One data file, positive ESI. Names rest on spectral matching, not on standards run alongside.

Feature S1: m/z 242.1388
138.0915:100.0(C8H12NO+) 242.1389:60.2(C12H20NO4+ (precursor)) 154.0864:40.0(C8H12NO2+ (loss of C4H8O2)) 156.1021:31.0(C8H14NO2+ (loss of C4H6O2)) 87.0447:16.4(C4H7O2+) 126.0916:10.0(C7H12NO+) 224.1274:9.1(C12H18NO3+ (loss of H2O)) 206.0813:8.9 224.0919:7.0 178.1226:6.4(C11H16NO+ (loss of CH2O2 + H2O)) 196.1333:5.5(C11H18NO2+ (loss of CH2O2)) 206.1175:4.5(C12H16NO2+ (loss of 2 H2O)) 81.0342:4.3(C5H5O+) 196.0244:4.0 136.0758:3.8 224.1627:3.7 110.0605:3.6 194.1177:3.6 178.0862:3.5 182.1173:3.5 124.0760:3.1 109.0764:3.0
Call: Likely formula C12H19NO4 ([M+H]+, ion C12H20NO4+). Retention 1.6 min.

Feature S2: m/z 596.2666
170.0812:100.0(C8H12NO3+) 188.0918:74.6(C8H14NO4+) 126.0551:70.5(C6H8NO2+) 138.0550:46.2(C7H8NO2+) 204.0867:30.5(C8H14NO5+) 128.0708:18.2(C6H10NO2+) 206.1023:17.9(C8H16NO5+) 111.0444:17.3(C6H7O2+) 84.0450:17.1(C4H6NO+) 168.0656:15.2(C8H10NO3+) 391.1711:13.3(C16H27N2O9+) 186.0762:12.9(C8H12NO4+) 83.0498:6.0(C5H7O+) 110.0603:5.9(C6H8NO+) 152.0706:5.9(C8H10NO2+) 144.0656:4.1(C6H10NO3+) 98.0605:3.2
Call: Likely formula C24H41N3O14 ([M+H]+, ion C24H42N3O14+). Class: Organooxygen compounds. Retention 0.9 min.

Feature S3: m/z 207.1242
207.1242:100.0(C10H15N4O+ (precursor)) 164.1057:21.6(C8H12N4+•) 122.0716:21.1(C6H8N3+ (loss of C4H7NO)) 110.0717:16.0(C5H8N3+ (loss of C5H7NO)) 81.0454:14.4(C4H5N2+) 123.0795:11.0 190.0977:7.6(C10H12N3O+ (loss of NH3)) 107.0608:5.4(C6H7N2+) 165.1137:5.0(C8H13N4+ (loss of C2H2O)) 149.0711:4.3(C8H9N2O+ (loss of C2H6N2)) 148.0869:4.2(C8H10N3+ (loss of C2H5NO)) 98.0606:2.7(C5H8NO+) 97.0289:2.3 166.0976:2.3(C8H12N3O+ (loss of C2H3N)) 147.1169:2.3 163.0984:2.2(C8H11N4+ (loss of C2H4O)) 189.1279:2.2 121.0763:1.7(C7H9N2+ (loss of C3H6N2O)) 119.0859:1.6 124.0872:1.6(C6H10N3+ (loss of C4H5NO)) 160.9533:1.4 105.0703:1.3(C8H9+) 147.0801:1.3 161.0960:1.2 189.1131:1.2(C10H13N4+ (loss of H2O)) 109.0651:1.2 101.0714:1.1(C4H9N2O+) 162.0903:1.1
Call: The ion is C10H15N4O+. Retention 0.9 min.

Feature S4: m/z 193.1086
193.1088:100.0(C9H13N4O+ (precursor)) 165.1136:53.5(C8H13N4+ (loss of CO)) 122.0716:30.4(C6H8N3+ (loss of C3H5NO)) 81.0454:20.6(C4H5N2+) 166.0613:5.2 140.0819:4.1(C6H10N3O+ (loss of C3H3N)) 139.0979:3.4(C6H11N4+ (loss of C3H2O)) 124.0871:3.2(C6H10N3+ (loss of C3H3NO)) 107.0608:3.0(C6H7N2+ (loss of C3H6N2O)) 175.1523:2.8 147.0806:2.6 137.0823:2.4(C6H9N4+ (loss of C3H4O)) 119.0859:2.3 175.0743:2.0 133.1014:1.9 85.0290:1.9 176.0827:1.7 109.0652:1.6 175.0979:1.6 105.0703:1.6
Call: The ion is C9H13N4O+. Retention 0.9 min.

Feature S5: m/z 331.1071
122.0716:100.0(C6H8N3+) 331.1065:69.1(C12H19N4O5S+ (precursor)) 139.0979:39.9(C6H11N4+) 167.0929:13.3(C7H11N4O+) 81.0453:8.7(C4H5N2+) 150.0664:6.1(C7H8N3O+) 85.0654:5.9(C5H9O+) 249.1347:4.4(C12H17N4O2+ (loss of H2O3S))
Call: Likely formula C12H18N4O5S ([M+H]+, ion C12H19N4O5S+). Retention 1.0 min.
Structure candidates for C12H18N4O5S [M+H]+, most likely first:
CC(=C(CCO)S(=O)(=O)O)N(C=O)Cc1cnc(C)nc1N 0.34
other 0.66

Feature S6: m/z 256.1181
256.1186:100.0(C12H18NO5+ (precursor)) 124.1124:15.6(C8H14N+) 192.1017:14.3(C11H14NO2+ (loss of CH2O2 + H2O)) 168.1021:12.7(C9H14NO2+ (loss of C3H4O3)) 238.0705:11.0 152.0708:8.6(C8H10NO2+) 210.0763:8.4(C10H12NO4+ (loss of C2H6O)) 238.1063:7.3 124.0760:7.3(C7H10NO+) 228.0867:6.9(C10H14NO5+ (loss of C2H4)) 196.1331:6.5 211.0605:6.0(C10H11O5+ (loss of C2H7N)) 238.1424:5.7 198.1128:5.6(C10H16NO3+ (loss of C2H2O2)) 154.0862:5.5(C8H12NO2+) 192.0653:5.0(C10H10NO3+ (loss of C2H8O2)) 168.0655:4.5(C8H10NO3+ (loss of C4H8O2)) 126.0915:4.4(C7H12NO+) 151.0755:4.1(C9H11O2+) 164.0703:4.0(C9H10NO2+ (loss of C3H8O3)) 96.0813:3.9(C6H10N+) 175.0968:3.8(C8H15O4+ (loss of C4H3NO)) 238.0355:3.8 220.0605:3.8 196.0608:3.7(C9H10NO4+ (loss of C3H8O)) 87.0447:3.5(C4H7O2+) 130.0866:3.4(C6H12NO2+) 182.0806:3.2(C9H12NO3+ (loss of C3H6O2))
Call: Likely formula C12H17NO5 ([M+H]+, ion C12H18NO5+). Retention 1.6 min.

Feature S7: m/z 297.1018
122.0716:100.0(C6H8N3+) 297.1022:76.5(C12H17N4O3S+ (precursor)) 269.1066:6.6(C11H17N4O2S+ (loss of CO)) 279.0965:5.7 81.0453:4.8(C4H5N2+) 188.1186:3.9 112.0873:3.4 279.1338:3.2 205.1449:3.1
Call: The ion is C12H17N4O3S+. Retention 1.4 min.

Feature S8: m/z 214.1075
214.1072:100.0(C10H16NO4+ (precursor)) 168.1019:45.0(C9H14NO2+ (loss of CH2O2)) 154.0863:29.0(C8H12NO2+ (loss of C2H4O2)) 126.0915:19.0(C7H12NO+ (loss of C3H4O3)) 152.1071:13.7(C9H14NO+ (loss of CH2O3)) 196.0968:12.9(C10H14NO3+ (loss of H2O)) 150.0913:7.0(C9H12NO+ (loss of CH2O2 + H2O)) 196.0605:6.4 172.0968:4.7(C8H14NO3+ (loss of C2H2O)) 122.0968:3.8(C8H12N+ (loss of C2H4O4)) 87.0685:3.7 168.0653:3.7(C8H10NO3+ (loss of C2H6O)) 178.0859:3.2(C10H12NO2+ (loss of 2 H2O)) 154.0503:3.2(C7H8NO3+ (loss of C3H8O)) 186.1124:3.1(C9H16NO3+ (loss of CO)) 178.0498:3.0 98.0605:2.8(C5H8NO+) 140.0706:2.7(C7H10NO2+ (loss of C3H6O2)) 136.0758:2.6(C8H10NO+ (loss of C2H6O3)) 138.0914:2.5(C8H12NO+ (loss of C2H4O3)) 196.1320:2.5 168.0116:2.1 124.0760:2.1(C7H10NO+ (loss of C3H6O3)) 108.0812:2.1(C7H10N+) 186.0219:1.9 150.0551:1.9(C8H8NO2+ (loss of C2H8O2)) 140.0164:1.9 127.0755:1.9(C7H11O2+ (loss of C3H5NO2))
Call: Likely formula C10H15NO4 ([M+H]+, ion C10H16NO4+). Retention 1.6 min.

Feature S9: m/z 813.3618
170.0811:100.0(C8H12NO3+) 188.0917:82.1(C8H14NO4+) 126.0551:48.5(C6H8NO2+) 138.0550:25.1(C7H8NO2+) 391.1709:20.6(C16H27N2O9+) 128.0707:16.3(C6H10NO2+) 111.0444:16.1(C6H7O2+) 206.1022:13.0(C8H16NO5+) 84.0449:10.9(C4H6NO+) 204.0867:10.3(C8H14NO5+) 152.0706:9.1(C8H10NO2+) 168.0656:8.5(C8H10NO3+) 218.1023:5.2(C9H16NO5+) 186.0761:5.2(C8H12NO4+) 83.0497:5.1(C5H7O+) 110.0603:4.9(C6H8NO+) 200.0917:4.5(C9H14NO4+)
Call: The ion is C33H57N4O19+. Retention 1.2 min.

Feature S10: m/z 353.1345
353.1355:100.0(C16H21N2O7+ (precursor)) 335.1245:47.5(C16H19N2O6+ (loss of H2O)) 289.1181:32.4(C15H17N2O4+ (loss of CH2O2 + H2O)) 307.1296:12.5(C15H19N2O5+ (loss of CH2O2)) 317.1134:9.9(C16H17N2O5+ (loss of 2 H2O)) 100.1126:9.2(C6H14N+) 335.0870:8.9 219.1138:7.7(C12H15N2O2+) 336.1128:5.6 163.0422:5.2 191.1192:5.1 261.1241:4.7(C14H17N2O3+ (loss of C2H4O4)) 233.1289:4.4(C13H17N2O2+) 291.1350:3.9(C15H19N2O4+ (loss of CH2O3)) 307.0911:3.8 271.1081:3.7(C15H15N2O3+ (loss of CH6O4)) 122.0718:3.6 317.0762:3.5 99.0446:3.2(C5H7O2+) 335.1566:3.1 318.0991:3.1 290.1007:3.1 291.0986:3.1(C14H15N2O5+ (loss of C2H6O2)) 275.1025:3.0(C14H15N2O4+ (loss of C2H6O3)) 293.1135:3.0(C14H17N2O5+ (loss of C2H4O2)) 273.1236:3.0(C15H17N2O3+ (loss of CH4O4)) 289.0821:2.8(C14H13N2O5+ (loss of C2H8O2)) 111.0449:2.8(C6H7O2+)
Call: Tentative composition C16H21N2O7+. Retention 1.3 min.

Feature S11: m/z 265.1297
167.0927:100.0(C7H11N4O+ (loss of C5H6O2)) 139.0979:16.9(C6H11N4+) 122.0715:11.7(C6H8N3+) 99.0445:8.3(C5H7O2+) 247.1069:8.2 81.0453:3.6
Call: The ion is C12H17N4O3+. Retention 1.4 min.

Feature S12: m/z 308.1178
308.1173:100.0(C13H18N5O2S+ (precursor)) 122.0716:49.6(C6H8N3+) 159.0587:16.0(C6H11N2OS+) 123.0795:14.5 81.0454:6.5(C4H5N2+) 263.0962:5.1(C12H15N4OS+ (loss of CH3NO)) 291.1338:4.3 100.1126:4.0(C6H14N+) 139.0979:3.9(C6H11N4+) 187.0534:2.4(C7H11N2O2S+) 167.0930:2.3(C7H11N4O+) 141.0468:2.0 290.1047:2.0 83.0499:1.7 111.0444:1.6
Call: The ion is C13H18N5O2S+. Retention 1.5 min.

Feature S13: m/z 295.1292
295.1295:100.0(C14H19N2O5+ (precursor)) 277.1181:39.7(C14H17N2O4+ (loss of H2O)) 231.1136:12.2(C13H15N2O2+ (loss of CH2O2 + H2O)) 123.0797:8.2 249.1241:7.9(C13H17N2O3+ (loss of CH2O2)) 120.0812:7.8(C8H10N+) 260.0917:7.4(C14H14NO4+ (loss of H2O + NH3)) 259.1071:7.4(C14H15N2O3+ (loss of 2 H2O)) 233.1285:6.6(C13H17N2O2+ (loss of CH2O3)) 277.0820:5.9 122.0716:5.6 163.0867:4.4(C9H11N2O+) 278.1021:3.1(C14H16NO5+ (loss of NH3)) 203.1200:2.9 249.0860:2.5 216.1023:2.5(C13H14NO2+ (loss of CH5NO3)) 167.1178:2.4(C9H15N2O+) 215.1179:2.2(C13H15N2O+ (loss of CH4O4)) 277.1526:2.1 212.1395:2.1 205.0991:2.1 223.0716:2.0(C10H11N2O4+ (loss of C4H8O)) 235.1085:1.9(C12H15N2O3+ (loss of C2H4O2)) 83.0497:1.8(C5H7O+) 232.0961:1.8(C13H14NO3+ (loss of CH5NO2)) 139.0389:1.8(C7H7O3+) 263.1060:1.8 251.1384:1.7(C13H19N2O3+ (loss of CO2))
Call: The ion is C14H19N2O5+. Retention 1.6 min.

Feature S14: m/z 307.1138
174.0762:100.0(C7H12NO4+) 160.0605:94.3(C6H10NO4+) 132.0657:61.9(C5H10NO3+) 146.0813:29.9(C6H12NO3+) 86.0606:16.7(C4H8NO+) 102.0554:16.6(C4H8NO2+) 114.0554:15.4(C5H8NO2+) 307.1143:14.4(C11H19N2O8+ (precursor)) 88.0399:13.0(C3H6NO2+) 84.0450:10.7(C4H6NO+) 128.0708:10.3(C6H10NO2+) 130.0501:8.7(C5H8NO3+) 231.0439:3.1
Call: Likely formula C11H18N2O8 ([M+H]+, ion C11H19N2O8+). Retention 0.9 min.
Structure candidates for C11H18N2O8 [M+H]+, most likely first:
CC(C(=O)O)N(CCN(CC(=O)O)CC(=O)O)CC(=O)O 0.14
COC(=O)CN(CCN(CC(=O)O)CC(=O)O)CC(=O)O (in silico) 0.04
CC(CN(CC(=O)O)CC(=O)O)N(CC(=O)O)CC(=O)O 0.03
other 0.79

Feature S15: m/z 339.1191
339.1190:100.0(C15H19N2O7+ (precursor)) 321.1086:74.4(C15H17N2O6+ (loss of H2O)) 303.0979:25.6(C15H15N2O5+ (loss of 2 H2O)) 275.1029:15.9(C14H15N2O4+ (loss of CH2O2 + H2O)) 259.1078:11.8(C14H15N2O3+ (loss of CH4O4)) 321.1452:11.6 100.1126:10.7(C6H14N+) 277.1189:10.5(C14H17N2O4+ (loss of CH2O3)) 257.0928:8.4(C14H13N2O3+ (loss of CH6O4)) 293.1133:8.2(C14H17N2O5+ (loss of CH2O2)) 231.1132:6.6(C13H15N2O2+) 303.1337:5.3 203.0823:5.1(C11H11N2O2+) 231.0785:5.1 321.0718:5.1 261.0875:5.0(C13H13N2O4+ (loss of C2H6O3)) 164.0705:4.9(C9H10NO2+) 122.0716:4.6 152.0708:4.2(C8H10NO2+) 322.0939:3.9 259.0723:3.9(C13H11N2O4+ (loss of C2H8O3)) 277.0834:3.9 229.1002:3.8 285.0873:3.7(C15H13N2O4+ (loss of 3 H2O)) 247.1099:3.4 295.1299:3.3(C14H19N2O5+ (loss of CO2)) 221.0929:3.3(C11H13N2O3+) 207.0378:3.2
Call: The ion is C15H19N2O7+. Retention 1.2 min.

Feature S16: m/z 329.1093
195.0515:100.0(C7H7N4O3+) 167.0929:77.1(C7H11N4O+) 329.1090:51.1(C12H17N4O7+ (precursor)) 311.0984:21.2(C12H15N4O6+ (loss of H2O)) 81.0342:11.8(C5H5O+) 139.0979:10.2(C6H11N4+) 122.0716:6.9(C6H8N3+) 293.0883:3.2
Call: Likely formula C12H16N4O7 ([M+H]+, ion C12H17N4O7+). Class: Pteridines and derivatives. Retention 1.1 min.
Structure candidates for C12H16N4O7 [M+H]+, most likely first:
Cc1nc2c(=O)[nH]c(=O)[nH]c2n(CC(O)C(O)C(O)CO)c1=O 0.46
other 0.54

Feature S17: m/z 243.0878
243.0876:100.0(C12H11N4O2+ (precursor)) 172.0868:16.5(C10H10N3+ (loss of C2HNO2)) 216.0766:15.6(C11H10N3O2+ (loss of HCN)) 200.0817:3.9(C11H10N3O+ (loss of HNCO)) 198.0659:2.4(C11H8N3O+ (loss of CH3NO)) 116.0708:1.7 140.0705:1.3 218.0924:0.9 174.1027:0.9 190.0971:0.8 145.0760:0.6 170.0708:0.5
Call: lumichrome, C12H10N4O2, [M+H]+, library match (level 2). SMILES Cc1cc2nc3[nH]c(=O)[nH]c(=O)c3nc2cc1C. Retention 1.3 min.

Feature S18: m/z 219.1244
219.1249:100.0(C11H15N4O+ (precursor)) 122.0716:24.3(C6H8N3+ (loss of C5H7NO)) 81.0454:7.1(C4H5N2+) 112.0510:5.6(C4H6N3O+) 110.0604:5.4(C6H8NO+) 202.0501:4.6 202.0983:3.4(C11H12N3O+ (loss of NH3)) 123.0796:3.1 191.1297:2.7(C10H15N4+ (loss of CO)) 174.1028:2.6(C10H12N3+ (loss of CH3NO)) 204.1011:2.4 98.0606:2.2(C5H8NO+) 174.0550:2.2 155.0342:2.1 161.0712:1.8(C9H9N2O+ (loss of C2H6N2)) 202.1233:1.6 95.0496:1.5(C6H7O+) 85.0291:1.4 173.1304:1.4 178.0727:1.3 135.0806:1.3 175.0584:1.2 83.0496:1.1 109.0652:1.1(C7H9O+) 118.0868:1.0 163.0751:0.9 86.0970:0.9 119.0857:0.9
Call: Tentative composition C11H15N4O+. Retention 1.0 min.

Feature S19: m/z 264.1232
144.0657:100.0(C6H10NO3+) 264.1231:67.2(C14H18NO4+ (precursor)) 204.1020:28.9(C12H14NO2+ (loss of C2H4O2)) 190.0712:15.2 246.1136:6.2(C14H16NO3+ (loss of H2O)) 134.0813:3.6 218.1177:3.4
Call: Likely formula C14H17NO4 ([M+H]+, ion C14H18NO4+). Retention 1.3 min.
Structure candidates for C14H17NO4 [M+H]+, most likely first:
2-morpholin-4-yl-4-oxo-4-phenylbutanoic acid, O=C(CC(C(=O)O)N1CCOCC1)c1ccccc1 0.31
other 0.69

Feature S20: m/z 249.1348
249.1352:100.0(C12H17N4O2+ (precursor)) 221.1398:44.6 122.0715:31.3(C6H8N3+) 123.0793:25.5 81.0453:15.0(C4H5N2+) 204.1134:13.3(C11H14N3O+ (loss of CH3NO)) 124.0871:10.4(C6H10N3+) 100.0761:4.4(C5H10NO+) 164.1057:3.5 187.1231:3.1 178.0975:2.3(C9H12N3O+ (loss of C3H5NO)) 167.0929:2.2(C7H11N4O+ (loss of C5H6O)) 176.1187:1.8(C10H14N3+ (loss of C2H3NO2)) 231.1237:1.8 163.0867:1.6 231.1161:1.4 150.0662:1.4 137.0824:1.4
Call: Likely formula C12H16N4O2 ([M+H]+, ion C12H17N4O2+). Retention 1.5 min.
Structure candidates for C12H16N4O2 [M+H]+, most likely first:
CC(=CC=CO)N(C=O)Cc1cnc(C)nc1N (in silico) 0.13
other 0.87

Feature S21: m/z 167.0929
167.0932:100.0(C7H11N4O+ (precursor)) 139.0979:61.3(C6H11N4+ (loss of CO)) 84.9603:59.7 122.0716:42.8(C6H8N3+ (loss of CH3NO)) 81.0454:21.9(C4H5N2+ (loss of C3H6N2O)) 102.9707:11.4 121.1014:9.0 83.0498:7.0 107.0860:5.7 149.0962:5.6 93.0705:4.8 143.9968:4.3 120.9811:4.2 140.0819:4.1(C6H10N3O+ (loss of HCN)) 121.0651:3.7 149.0598:3.3 149.0711:3.1 95.0496:3.1 125.0600:2.7 97.0289:2.7 109.0651:2.4 150.0661:2.3 125.9865:2.2 111.0443:2.1 79.0550:2.0 97.0653:1.9
Call: The ion is C7H11N4O+. May be an in-source fragment. Retention 0.9 min.

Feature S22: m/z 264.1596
264.1593:100.0(C15H22NO3+ (precursor)) 204.1020:40.9(C12H14NO2+ (loss of C3H8O)) 246.1124:6.1 218.1174:2.4(C13H16NO2+ (loss of C2H6O)) 160.1119:1.9(C11H14N+) 246.1506:1.7 200.1069:1.5 220.1322:1.4 151.0628:1.3
Call: The ion is C15H22NO3+. Retention 1.5 min.

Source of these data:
Study organism: Bacillariophyta
MS platform: Q Exactive
Study design: The design appears to include several culture groups (coded 1, 2 and C) with blanks and a pooled QC.
Preparation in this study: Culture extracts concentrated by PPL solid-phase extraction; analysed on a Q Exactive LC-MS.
Extract: PPL solid-phase extraction
Title: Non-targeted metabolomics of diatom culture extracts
